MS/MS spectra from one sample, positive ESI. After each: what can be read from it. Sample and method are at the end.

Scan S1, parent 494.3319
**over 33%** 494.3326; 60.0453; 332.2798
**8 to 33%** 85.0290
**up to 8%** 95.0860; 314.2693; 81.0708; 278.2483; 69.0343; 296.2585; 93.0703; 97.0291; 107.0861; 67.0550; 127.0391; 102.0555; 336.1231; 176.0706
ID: Fragment formulas: 332.2798 C18H38NO4+, 85.0290 C4H5O2+, 60.0453 C2H6NO+. C24H48NO9+; most likely C24H47NO9 as [M+H]+. No structure assigned. Class: Fatty Acyls. (p = 0.96). Collision energy 27.5.

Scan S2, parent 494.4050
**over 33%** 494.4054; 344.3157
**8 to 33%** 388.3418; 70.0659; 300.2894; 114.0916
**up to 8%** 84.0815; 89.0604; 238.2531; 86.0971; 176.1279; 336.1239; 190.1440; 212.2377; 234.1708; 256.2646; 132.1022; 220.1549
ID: Assigned ions: 388.3418 C22H46NO4+, 344.3157 C20H42NO3+, 70.0659 C4H8N+. C26H56NO7+; most likely C26H55NO7 as [M+H]+. No structure assigned. (p = 0.96). Collision energy 27.5.
Chance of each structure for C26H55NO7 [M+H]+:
  CCCCCCCCCCCCN(CCOCCOCCO)CCOCCOCCOCCO (in silico) (22%)
  none of these (78%)

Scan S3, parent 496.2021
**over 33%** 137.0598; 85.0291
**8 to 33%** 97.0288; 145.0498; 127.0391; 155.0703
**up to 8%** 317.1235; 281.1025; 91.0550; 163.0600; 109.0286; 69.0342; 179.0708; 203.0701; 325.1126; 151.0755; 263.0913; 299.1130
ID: Fragment formulas: 137.0598 C8H9O2+, 85.0291 C4H5O2+. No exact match. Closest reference: Benzyl gentiobioside, OCC1OC(OCC2OC(OCc3ccccc3)C(O)C(O)C2O)C(O)C(O)C1O ([M+NH4]+ 450.1970), shifted by +46.0055 (+CH2O2). (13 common, 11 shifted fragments) Likely C20H30O13, observed as [M+NH4]+. The scaffold is a hypothesis. Collision energy 27.5.

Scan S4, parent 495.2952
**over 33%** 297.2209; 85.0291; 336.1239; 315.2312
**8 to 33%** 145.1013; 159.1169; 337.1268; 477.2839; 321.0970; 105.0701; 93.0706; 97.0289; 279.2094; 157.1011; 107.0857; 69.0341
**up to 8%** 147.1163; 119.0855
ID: Fragment formulas: 297.2209 C21H29O+, 85.0291 C4H5O2+. The ion is C27H43O8+. (p = 1.00). Collision energy 27.5.

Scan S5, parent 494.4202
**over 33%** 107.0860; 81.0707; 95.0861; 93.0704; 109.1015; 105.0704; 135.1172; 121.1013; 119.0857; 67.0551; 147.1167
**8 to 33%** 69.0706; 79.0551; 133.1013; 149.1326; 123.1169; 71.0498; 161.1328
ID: Fragment formulas: 107.0860 C8H11+, 95.0861 C7H11+, 93.0704 C7H9+, 81.0707 C6H9+. C30H56NO4+; most likely C30H52O4 as [M+NH4]+. No structure assigned. Class: Prenol lipids. (p = 0.95). Collision energy 27.5.

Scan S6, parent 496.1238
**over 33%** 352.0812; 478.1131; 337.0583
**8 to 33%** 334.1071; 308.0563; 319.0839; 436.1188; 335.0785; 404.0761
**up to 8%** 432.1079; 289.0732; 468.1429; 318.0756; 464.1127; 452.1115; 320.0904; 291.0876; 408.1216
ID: Assigned ions: 478.1131 C25H20NO9+, 352.0812 C19H14NO6+, 334.1071 C20H16NO4+. Level 4: C25H22NO10+. Collision energy 27.5.

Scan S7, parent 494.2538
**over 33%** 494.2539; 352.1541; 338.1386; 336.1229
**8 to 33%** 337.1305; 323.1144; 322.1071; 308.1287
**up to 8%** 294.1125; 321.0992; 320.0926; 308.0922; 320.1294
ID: Main product ions: 352.1541 C21H22NO4+, 338.1386 C20H20NO4+, 336.1229 C20H18NO4+. The ion is C29H36NO6+. (p = 0.90). Collision energy 27.5.

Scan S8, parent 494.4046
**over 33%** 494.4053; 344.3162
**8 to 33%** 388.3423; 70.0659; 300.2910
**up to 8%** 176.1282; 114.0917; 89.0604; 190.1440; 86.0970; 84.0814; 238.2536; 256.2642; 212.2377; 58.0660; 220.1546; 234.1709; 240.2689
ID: Fragments: 388.3423 C22H46NO4+, 344.3162 C20H42NO3+, 300.2910 C18H38NO2+, 70.0659 C4H8N+. C26H56NO7+; most likely C26H55NO7 as [M+H]+. No structure assigned. (p = 0.95). Collision energy 27.5.
Chance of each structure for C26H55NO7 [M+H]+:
  CCCCCCCCCCCCN(CCOCCOCCO)CCOCCOCCOCCO (in silico) (22%)
  none of these (78%)

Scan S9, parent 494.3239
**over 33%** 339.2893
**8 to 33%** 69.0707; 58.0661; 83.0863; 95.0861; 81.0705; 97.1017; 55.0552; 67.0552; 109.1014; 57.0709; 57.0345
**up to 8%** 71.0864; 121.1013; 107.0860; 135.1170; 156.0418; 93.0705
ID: Main product ions: 339.2893 C21H39O3+, 83.0863 C6H11+, 69.0707 C5H9+, 58.0661 C3H8N+. C24H49NO7P+; most likely C24H48NO7P as [M+H]+. No structure assigned. Class: Glycerophospholipids. (p = 0.95). Collision energy 27.5.
Chance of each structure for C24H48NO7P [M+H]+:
  CCCCCCCCC=CCCCCCCCC(=O)OCC(O)COP(=O)(O)OCCNC (in silico) (12%)
  none of these (88%)

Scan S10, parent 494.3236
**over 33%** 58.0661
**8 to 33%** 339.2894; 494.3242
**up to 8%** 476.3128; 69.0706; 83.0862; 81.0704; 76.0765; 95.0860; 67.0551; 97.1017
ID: Fragment formulas: 476.3128 C24H47NO6P+, 339.2894 C21H39O3+, 69.0706 C5H9+, 58.0661 C3H8N+. C24H49NO7P+; most likely C24H48NO7P as [M+H]+. No structure assigned. Class: Glycerophospholipids. (p = 0.96). Collision energy 27.5.
Chance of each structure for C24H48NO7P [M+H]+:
  CCCCCCCCC=CCCCCCCCC(=O)OCC(O)COP(=O)(O)OCCNC (in silico) (16%)
  CCCCCCCCC=CCCCCCCCC(=O)OC(CO)COP(=O)(O)OCCNC (in silico) (7%)
  none of these (77%)

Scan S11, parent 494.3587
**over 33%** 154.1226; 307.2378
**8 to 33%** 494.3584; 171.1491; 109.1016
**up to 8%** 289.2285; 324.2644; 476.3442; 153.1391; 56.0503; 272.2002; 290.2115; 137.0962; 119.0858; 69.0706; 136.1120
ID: C27H48N3O5+; most likely C27H47N3O5 as [M+H]+. No structure assigned. (p = 0.84). Collision energy 27.5.

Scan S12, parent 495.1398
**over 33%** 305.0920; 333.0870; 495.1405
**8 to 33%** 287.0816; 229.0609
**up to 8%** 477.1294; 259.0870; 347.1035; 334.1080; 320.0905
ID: Peaks explained: 333.0870 C19H13N2O4+, 305.0920 C18H13N2O3+. C25H23N2O9+; most likely C25H22N2O9 as [M+H]+. No structure assigned. Class: Harmala alkaloids. (p = 0.91). Collision energy 27.5.
Chance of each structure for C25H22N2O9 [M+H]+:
  O=C(O)c1cc2c([nH]c3ccccc32)c(C(=O)c2ccc(OC3OC(CO)C(O)C(O)C3O)cc2)n1 (in silico) (19%)
  none of these (81%)

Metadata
Organism listed for the study: Coptis chinensis
Acquired on: Q Exactive
Study: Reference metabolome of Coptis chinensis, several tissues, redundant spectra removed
